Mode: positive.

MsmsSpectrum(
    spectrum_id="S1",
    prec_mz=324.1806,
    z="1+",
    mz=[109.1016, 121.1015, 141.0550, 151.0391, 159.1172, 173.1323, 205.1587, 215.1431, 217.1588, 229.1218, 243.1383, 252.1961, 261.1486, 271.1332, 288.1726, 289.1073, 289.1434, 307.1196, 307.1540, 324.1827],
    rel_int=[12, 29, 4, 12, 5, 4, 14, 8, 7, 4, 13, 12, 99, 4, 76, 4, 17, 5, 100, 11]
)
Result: Ion C17H26NO5+, likely [M+NH4]+ of C17H22O5; structure open. Eluted at 6.9 min.
Assigned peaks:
109.1016 = C8H13+
121.1015 = C9H13+
141.0550 = C7H9O3+
151.0391 = C8H7O3+
159.1172 = C12H15+
173.1323 = C13H17+
205.1587 = C14H21O+
215.1431 = C15H19O+
217.1588 = C15H21O+
243.1383 = C16H19O2+ (loss of CH7NO3)
252.1961 = C15H26NO2+ (loss of C2O3)
261.1486 = C16H21O3+ (loss of CH5NO2)
271.1332 = C17H19O3+ (loss of 2 H2O + NH3)
289.1434 = C17H21O4+ (loss of H2O + NH3)
307.1540 = C17H23O5+ (loss of NH3)
324.1827 = precursor

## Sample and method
Source given for the study: environmental samples
Acquired on: Q Exactive
Preparation in this study: Seawater dissolved organic matter extracted on PPL solid-phase cartridges; non-targeted LC-MS/MS on a Q Exactive.
Setting: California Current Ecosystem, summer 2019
Extract: PPL solid-phase extraction
Material: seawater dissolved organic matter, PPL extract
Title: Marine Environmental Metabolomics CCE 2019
